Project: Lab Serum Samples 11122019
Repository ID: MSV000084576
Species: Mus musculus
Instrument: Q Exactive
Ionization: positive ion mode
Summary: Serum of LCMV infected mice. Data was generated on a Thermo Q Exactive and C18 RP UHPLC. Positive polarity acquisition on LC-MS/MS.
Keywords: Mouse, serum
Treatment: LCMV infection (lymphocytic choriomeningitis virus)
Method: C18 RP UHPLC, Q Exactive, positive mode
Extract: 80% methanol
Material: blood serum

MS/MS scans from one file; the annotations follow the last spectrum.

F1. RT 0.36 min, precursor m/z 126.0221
126.0221 100 precursor
108.0117 59 C2H6NO2S+ (H2O lost)
84.9603 7
109.0764 6
98.0605 5
85.0594 5
84.0813 3
108.9959 2 C2H5O3S+ (NH3 lost)
102.9707 2
109.0399 2
F2. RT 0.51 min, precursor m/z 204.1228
85.0290 100 C4H5O2+
204.1229 34 precursor
60.0815 17 C3H10N+
145.0495 12 C6H9O4+ (C3H9N lost)
158.1176 8 C8H16NO2+ (CH2O2 lost)
144.1018 4 C7H14NO2+ (C2H4O2 lost)
F3. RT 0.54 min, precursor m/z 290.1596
85.0290 100 C4H5O2+
290.1598 91 precursor
111.0444 45 C6H7O2+
129.0547 30 C6H9O3+
213.0756 28 C10H13O5+ (C3H11NO lost)
60.0816 27 C3H10N+
147.0652 18
231.0867 17 C10H15O6+ (C3H9N lost)
101.0603 13 C5H9O2+
144.1020 6 C7H14NO2+
F4. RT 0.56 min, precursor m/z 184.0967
124.0759 100 C7H10NO+ (C2H4O2 lost)
184.0969 84 precursor
142.0863 18 C7H12NO2+ (C2H2O lost)
166.0865 18 C9H12NO2+ (H2O lost)
95.0496 17 C6H7O+ (C3H7NO2 lost)
86.0970 7 C5H12N+ (C4H2O3 lost)
113.0602 7 C6H9O2+ (C3H5NO lost)
131.0704 7 C6H11O3+ (C3H3N lost)
67.0550 6 C5H7+
96.0813 4 C6H10N+ (C3H4O3 lost)
57.0706 4
69.0705 3
F5. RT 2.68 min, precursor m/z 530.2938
87.0558 100 C3H7N2O+
172.0716 73 C6H10N3O3+
286.1148 69 C10H16N5O5+
86.0971 50 C5H12N+
269.0888 26 C10H13N4O5+
399.1977 24
200.1400 22 C9H18N3O2+
258.1194 20
70.0294 19 C3H4NO+
88.0398 16 C3H6NO2+
155.0449 11 C6H7N2O3+
228.1350 11 C10H18N3O3+
252.0611 11 C10H10N3O5+
268.1037 10
144.0769 10 C5H10N3O2+
171.0873 9 C6H11N4O2+
240.1346 9 C11H18N3O3+
127.0506 9 C5H7N2O2+
183.1124 8 C9H15N2O2+
371.2032 8
251.0762 8 C9H15O8+
467.2614 7 C21H35N6O6+ (CH5NO2 lost)
F6. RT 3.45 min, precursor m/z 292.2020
292.2017 100 precursor
209.1284 27 C11H17N2O2+ (C5H9N lost)
218.1286 16 C12H16N3O+ (C4H10O lost)
57.0707 13 C4H9+
126.0550 8 C6H8NO2+
125.0710 6 C6H9N2O+
208.1444 5 C11H18N3O+ (C5H8O lost)
274.1908 3
191.1181 1 C11H15N2O+
F7. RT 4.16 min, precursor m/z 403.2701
292.2018 100 C16H26N3O2+
243.1491 85 C15H19N2O+
344.2333 72 C20H30N3O2+ (C2H5NO lost)
403.2701 58 precursor
370.2488 49
112.0761 20 C6H10NO+
160.0760 18 C10H10NO+
209.1289 15 C11H17N2O2+
385.2602 15 C22H33N4O2+ (H2O lost)
84.0813 15 C5H10N+
57.0707 11 C4H9+
218.1283 6 C12H16N3O+
159.0922 6 C10H11N2+
386.2658 5
328.2019 4 C19H26N3O2+ (C3H9NO lost)
370.2023 4
197.8653 3
260.1758 3
143.8404 3
F8. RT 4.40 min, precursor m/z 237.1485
237.1484 100 precursor
181.0857 37 C10H13O3+ (C4H8 lost)
191.1430 34 C13H19O+ (CH2O2 lost)
159.1168 24 C12H15+ (C2H6O3 lost)
219.1379 18 C14H19O2+ (H2O lost)
135.0804 18 C9H11O+
177.1273 17 C12H17O+ (C2H4O2 lost)
173.1324 7 C13H17+ (CH2O2 + H2O lost)
107.0859 6 C8H11+
101.0237 5
167.0706 5 C9H11O3+ (C5H10 lost)
195.1378 4 C12H19O2+ (C2H2O lost)
137.1323 4
201.1276 4 C14H17O+ (2 H2O lost)
121.0649 4 C8H9O+
121.1015 3 C9H13+
93.0701 3 C7H9+
95.0860 3 C7H11+
135.1168 3 C10H15+
123.0808 3 C8H11O+
105.0701 2 C8H9+
81.0705 2 C6H9+
F9. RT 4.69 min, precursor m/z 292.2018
292.2018 100 precursor
209.1285 26 C11H17N2O2+ (C5H9N lost)
218.1288 15 C12H16N3O+ (C4H10O lost)
57.0707 11 C4H9+
126.0550 7 C6H8NO2+
125.0712 5 C6H9N2O+
208.1442 4 C11H18N3O+ (C5H8O lost)
274.1909 3 C16H24N3O+ (H2O lost)
191.1180 2 C11H15N2O+
266.9178 1
F10. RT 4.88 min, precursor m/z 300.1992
163.1481 100 C12H19+
93.0704 49 C7H9+
107.0858 35 C8H11+
283.1722 33 C16H27O2S+ (NH3 lost)
81.0704 32 C6H9+
121.1012 31 C9H13+
79.0548 26 C6H7+
95.0860 20 C7H11+
58.0659 20 C3H8N+
187.1485 19 C14H19+
139.0750 18 C8H11O2+
67.0551 16 C5H7+
135.0804 15 C9H11O+
125.0600 15 C7H9O2+
69.0705 14 C5H9+
161.1328 14 C12H17+
109.1016 13 C8H13+
123.1169 13 C9H15+
121.0651 11 C8H9O+
119.0857 11 C9H11+
153.0913 10 C9H13O2+
205.1589 10 C14H21O+ (C2H9NOS lost)
F11. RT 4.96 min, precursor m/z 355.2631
355.2630 100 precursor
213.1637 12 C16H21+
159.1168 11 C12H15+
145.1011 9 C11H13+
107.0858 9 C8H11+
199.1480 8 C15H19+
245.1535 8 C16H21O2+
133.1012 7 C10H13+
147.1168 7 C11H15+
95.0859 7 C7H11+
81.0704 6 C6H9+
119.0857 6 C9H11+
227.1789 6 C17H23+
105.0702 6 C8H9+
185.1324 6 C14H17+
337.2523 6 C24H33O+ (H2O lost)
161.1324 6 C12H17+
93.0704 5 C7H9+
319.2418 5 C24H31+ (2 H2O lost)
227.1437 5 C16H19O+
121.1013 5 C9H13+
131.0856 5 C10H11+
F12. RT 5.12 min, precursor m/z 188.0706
160.0757 100 C10H10NO+ (CO lost)
142.0652 68 C10H8N+ (CH2O2 lost)
188.0706 25 precursor
132.0809 7 C9H10N+ (C2O2 lost)
144.0809 5 C10H10N+ (CO2 lost)
115.0545 4
F13. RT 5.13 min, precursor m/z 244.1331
188.0706 100 C11H10NO2+ (C4H8 lost)
69.0706 56 C5H9+
160.0757 36 C10H10NO+ (C5H8O lost)
244.1333 23 precursor
130.0652 14 C9H8N+
176.0708 12 C10H10NO2+ (C5H8 lost)
198.1275 10 C14H16N+ (CH2O2 lost)
142.0650 7 C10H8N+
F14. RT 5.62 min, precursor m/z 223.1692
163.1481 100 C12H19+ (C2H4O2 lost)
93.0704 70 C7H9+
223.1693 62 precursor
107.0859 50 C8H11+
121.1014 46 C9H13+
95.0860 39 C7H11+
81.0705 38 C6H9+
205.1589 34 C14H21O+ (H2O lost)
109.1015 31 C8H13+
79.0549 27 C6H7+
67.0550 26 C5H7+
187.1480 24 C14H19+ (2 H2O lost)
135.0807 21 C9H11O+ (C5H12O lost)
149.0963 18 C10H13O+ (C4H10O lost)
177.1638 18 C13H21+ (CH2O2 lost)
145.1009 14 C11H13+ (C3H10O2 lost)
121.0650 13 C8H9O+
177.0185 13
161.1326 12 C12H17+ (C2H6O2 lost)
139.0751 12 C8H11O2+ (C6H12 lost)
123.1171 11 C9H15+
131.0853 11
F15. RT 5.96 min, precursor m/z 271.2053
271.2055 100 precursor
213.1637 34 C16H21+ (C3H6O lost)
253.1953 28 C19H25+ (H2O lost)
159.1167 14 C12H15+
173.1324 13 C13H17+ (C6H10O lost)
171.1166 12 C13H15+
197.1315 12
145.1013 11 C11H13+
157.1009 9 C12H13+
211.1485 9 C16H19+ (C3H8O lost)
95.0860 9 C7H11+
119.0856 8 C9H11+
107.0857 8 C8H11+
161.1327 8 C12H17+
133.1014 8 C10H13+
147.1162 7 C11H15+
227.1795 7 C17H23+ (C2H4O lost)
215.1430 7 C15H19O+ (C4H8 lost)
185.1320 6 C14H17+ (C5H10O lost)
81.0704 6 C6H9+
169.1015 6 C13H13+
187.1479 5 C14H19+ (C5H8O lost)
F16. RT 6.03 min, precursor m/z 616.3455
313.2736 100 C19H37O3+
188.0918 29 C8H14NO4+
122.0603 22 C7H8NO+
532.3022 17
140.0705 15 C7H10NO2+
152.0709 13 C8H10NO2+
514.2938 12 C26H45NO7P+
220.0370 10 C7H11NO5P+
106.0655 8 C7H8N+
57.0707 8 C4H9+
170.0815 7 C8H12NO3+
71.0862 6 C5H11+
134.0604 5 C8H8NO+
206.1021 4 C8H16NO5+
294.0741 4 C10H17NO7P+
91.0549 3
95.0497 3
79.0549 3
81.0704 3
97.1016 3
F17. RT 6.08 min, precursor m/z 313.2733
313.2731 100 precursor
57.0706 67 C4H9+
71.0862 58 C5H11+
85.1017 38 C6H13+
95.0860 34 C7H11+
57.0342 20 C3H5O+
83.0861 20 C6H11+
81.0705 16 C6H9+
109.1014 15 C8H13+
69.0706 14 C5H9+
97.1016 14 C7H13+
67.0550 11 C5H7+
257.2468 9
55.0550 8 C4H7+
89.0602 7
123.1168 6 C9H15+
137.1325 4 C10H17+
248.9016 4
239.2362 3
103.0758 3 C5H11O2+
162.8530 3
117.0914 3
F18. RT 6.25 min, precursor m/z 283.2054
283.2055 100 precursor
265.1950 53 C20H25+ (H2O lost)
223.1479 34 C17H19+ (C3H8O lost)
199.1479 20 C15H19+ (C5H8O lost)
183.1170 14 C14H15+
171.1167 13 C13H15+
209.1320 10 C16H17+ (C4H10O lost)
181.1012 10 C14H13+
197.1325 10 C15H17+ (C5H10O lost)
195.1165 9 C15H15+ (C5H12O lost)
129.0699 8 C10H9+
185.1317 7
237.1633 7 C18H21+ (C2H6O lost)
157.1012 6 C12H13+
239.1790 6 C18H23+ (C2H4O lost)
155.0856 6 C12H11+
143.0855 5 C11H11+
169.1013 4 C13H13+
159.1168 4 C12H15+
95.0859 4 C7H11+
213.1638 4 C16H21+ (C4H6O lost)
199.1118 4 C14H15O+ (C6H12 lost)
F19. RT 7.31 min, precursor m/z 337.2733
337.2736 100 precursor
95.0860 82 C7H11+
81.0704 77 C6H9+
67.0549 55 C5H7+
109.1015 47 C8H13+
69.0706 36 C5H9+
83.0861 35 C6H11+
97.1016 23 C7H13+
123.1169 22 C9H15+
55.0550 21 C4H7+
57.0343 19 C3H5O+
93.0704 19 C7H9+
121.1013 17 C9H13+
263.2365 17 C18H31O+ (C3H6O2 lost)
107.0859 16 C8H11+
133.1012 12 C10H13+
79.0547 11 C6H7+
135.1167 11 C10H15+
57.0707 11 C4H9+
119.0853 9 C9H11+
105.0704 9 C8H9+
161.1323 9 C12H17+
F20. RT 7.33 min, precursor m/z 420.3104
136.0759 100 C8H10NO+
182.0814 72 C9H12NO3+
165.0546 51 C9H9O3+
91.0550 10 C7H7+
147.0445 8 C9H7O2+
95.0861 7 C7H11+
119.0860 7
79.0550 7
93.0701 7
117.0702 6
119.0490 6 C8H7O+
105.0704 6
123.0441 5 C7H7O2+
67.0552 5 C5H7+
216.9662 5
169.1019 5
133.1014 5
81.0706 5 C6H9+
121.1015 4
179.9770 4
81.0360 4
94.1009 4
F21. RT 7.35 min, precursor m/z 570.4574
89.0603 100 C4H9O2+
133.0860 62 C6H13O3+
177.1125 20 C8H17O4+
371.2264 20
87.0449 5 C4H7O2+
327.2023 3
F22. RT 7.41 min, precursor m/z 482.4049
89.0602 100
133.0860 60
283.1749 38 C12H27O7+
177.1121 19
195.1229 4 C8H19O5+
107.0707 4
239.1494 3
283.1442 3
F23. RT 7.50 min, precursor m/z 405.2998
405.2997 100 precursor
313.2524 74 C22H33O+ (C3H8O3 lost)
81.0704 29 C6H9+
95.0860 28 C7H11+
133.1015 28 C10H13+
131.0856 26 C10H11+
121.1014 25 C9H13+
145.1013 25 C11H13+
159.1168 24 C12H15+
119.0857 24 C9H11+
215.1794 23 C16H23+
173.1326 22 C13H17+
93.0704 22 C7H9+
187.1480 20 C14H19+
161.1325 19 C12H17+
109.1016 19 C8H13+
201.1638 19 C15H21+
295.2417 18 C22H31+
135.1170 18 C10H15+
91.0547 17 C7H7+
107.0861 17 C8H11+
175.1482 17 C13H19+
F24. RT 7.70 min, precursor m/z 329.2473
329.2471 100 precursor
93.0703 18 C7H9+
121.1013 18 C9H13+
81.0704 17 C6H9+
133.1011 16 C10H13+
119.0857 16 C9H11+
95.0859 15 C7H11+
147.1167 15 C11H15+
161.1323 15 C12H17+
131.0855 14 C10H11+
107.0858 14 C8H11+
145.1011 13 C11H13+
67.0549 12 C5H7+
175.1480 12 C13H19+
135.1168 12 C10H15+
109.1014 12 C8H13+
105.0702 12 C8H9+
173.1324 11 C13H17+
159.1167 11 C12H15+
91.0546 11 C7H7+
201.1636 10 C15H21+
149.1323 9 C11H17+
F25. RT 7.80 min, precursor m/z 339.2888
339.2893 100 precursor
69.0706 52 C5H9+
95.0860 46 C7H11+
83.0861 45 C6H11+
81.0705 36 C6H9+
97.1016 34 C7H13+
67.0549 24 C5H7+
121.1014 24 C9H13+
55.0550 23 C4H7+
57.0707 22 C4H9+
109.1016 21 C8H13+
135.1169 21 C10H15+
57.0343 21 C3H5O+
93.0704 14 C7H9+
107.0859 12 C8H11+
71.0862 12 C5H11+
111.1170 10 C8H15+
149.1324 9 C11H17+
265.2523 9 C18H33O+ (C3H6O2 lost)
123.1170 8 C9H15+
247.2422 8 C18H31+ (C3H8O3 lost)
85.1018 8 C6H13+

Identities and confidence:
F1 (126.0221): Best structure, with high confidence: Taurine, NCCS(=O)(=O)O (C2H7NO3S, [M+H]+). Class: Organic sulfonic acids and derivatives. (p = 0.95).
Candidates for C2H7NO3S [M+H]+, with the chance of each: Taurine, NCCS(=O)(=O)O (0.95) | not listed (0.05)
F2 (204.1228): The ion is C9H18NO4+. Class: Carboxylic acids and derivatives.
F3 (290.1596): CAR 6:1;O2, C13H23NO6, [M+H]+ (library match). The places of the oxygens and of any double bond are not determined. Belongs to acylcarnitine.
F4 (184.0967): The ion is C9H14NO3+.
F5 (530.2938): C22H40N7O8+; most likely C22H39N7O8 as [M+H]+. No structure assigned. Class: Polypeptides.
F6 (292.2020): C16H26N3O2+; most likely C16H25N3O2 as [M+H]+. No structure assigned. Class: Organonitrogen compounds.
F7 (403.2701): The ion is C22H35N4O3+.
F8 (237.1485): Level 3: related to the [M+H]+ ion of Terrecyclic Acid, C=C1C(=O)CC2C3CCC(C(=O)O)C12CC3(C)C, with -C (-12.0000 Da). Formula C14H20O3, [M+H]+. The link is tentative.
F9 (292.2018): C16H26N3O2+; most likely C16H25N3O2 as [M+H]+. No structure assigned. Class: Organonitrogen compounds.
F10 (300.1992): The ion is C16H30NO2S+.
F11 (355.2631): The ion is C24H35O2+. Class: Steroids and steroid derivatives. (p = 1.00)
F12 (188.0706): The ion is C11H10NO2+.
F13 (244.1331): C15H18NO2+; most likely C15H17NO2 as [M+H]+. No structure assigned. Class: Indoles and derivatives. (p = 0.99).
Candidates for C15H17NO2 [M+H]+, with the chance of each: Monaprenylindole A, CC(C)=CCc1ccc2c(CC(=O)O)c[nH]c2c1 (0.10) | CC(C)=CCOC(=O)Cc1c[nH]c2ccccc12 (in silico) (0.06) | not listed (0.84)
F14 (223.1692): The ion is C14H23O2+. (p = 1.00)
F15 (271.2053): The ion is C19H27O+. Class: Steroids and steroid derivatives.
Candidates, with the chance of each: Dehydroepiandrosterone, CC12CCC3C(CC=C4CC(O)CCC43C)C1CCC2=O as [M+H-H2O]+ (0.30) | CC12CCCC=C1CCC1C2=CCC2(C)C(=O)CCC12 as [M+H]+ (0.07) | CC12CCC3C(C(O)C=C4CCCCC43C)C1CCC2=O as [M+H-H2O]+ (0.05) | CC12CCC3C(CC=C4CCCC(O)C43C)C1CCC2=O as [M+H-H2O]+ (0.04) | CC12CCC3C(CC=C4CCC(O)CC43C)C1CCC2=O as [M+H-H2O]+ (0.03) | not listed (0.51)
F16 (616.3455): C27H55NO12P+; most likely C27H54NO12P as [M+H]+. No structure assigned. Class: Glycerophospholipids.
Candidates for C27H54NO12P [M+H]+, with the chance of each: CCCCCCCCCCCCCCCC(=O)OCC(O)COP(=O)(O)OCCNCC1(O)OCC(O)C(O)C1O (0.24) | CCCCCCCCCCCCCCCC(=O)OC(CO)COP(=O)(O)OCCNCC1(O)OCC(O)C(O)C1O (0.09) | not listed (0.67)
F17 (313.2733): The ion is C19H37O3+. Class: Glycerolipids. Possibly formed in the source. (p = 1.00)
F18 (283.2054): The ion is C20H27O+. (p = 1.00)
F19 (337.2733): The ion is C21H37O3+. (p = 1.00)
F20 (420.3104): [M+H]+, C25H41NO4, CCCCCCCCCCCCCCCC(=O)NC(Cc1ccc(O)cc1)C(=O)O, Tyr-C16:0 [level 2] Branching and double-bond position are not determined by this spectrum. (Carboxylic acids and derivatives)
F21 (570.4574): C29H64NO9+; most likely C29H60O9 as [M+NH4]+. No structure assigned. Class: Organooxygen compounds. (p = 0.96).
Candidates for C29H60O9 [M+NH4]+, with the chance of each: CCCCCCCCCCCC(C)OCCOCCOCCOCCOCCOCCOCCOCCO (0.26) | CCCCCCCCCCCCCOCCOCCOCCOCCOCCOCCOCCOCCO (0.14) | CCCCCCCCCCC(CC)OCCOCCOCCOCCOCCOCCOCCOCCO (in silico) (0.04) | CCCCCCC(CCCCCC)OCCOCCOCCOCCOCCOCCOCCOCCO (in silico) (0.03) | not listed (0.53)
F22 (482.4049): C25H56NO7+; most likely C25H52O7 as [M+NH4]+. No structure assigned. Class: Organooxygen compounds. (p = 0.93).
Candidates for C25H52O7 [M+NH4]+, with the chance of each: CCCCCCCCCCCCCOCCOCCOCCOCCOCCOCCO (0.28) | CCCCCCCCCCCC(C)OCCOCCOCCOCCOCCOCCO (in silico) (0.06) | not listed (0.66)
F23 (405.2998): The ion is C25H41O4+. Class: Glycerolipids. (p = 1.00)
F24 (329.2473): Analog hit: FA 20:4;O | [M+H-H2O]+ | delta +26.0157 | +C2H2. Ion formula C22H33O2+. Likely change: C2H2 more (two carbons and a double bond). The scaffold is a hypothesis.
F25 (339.2888): The ion is C21H39O3+. Class: Glycerolipids. (p = 1.00)
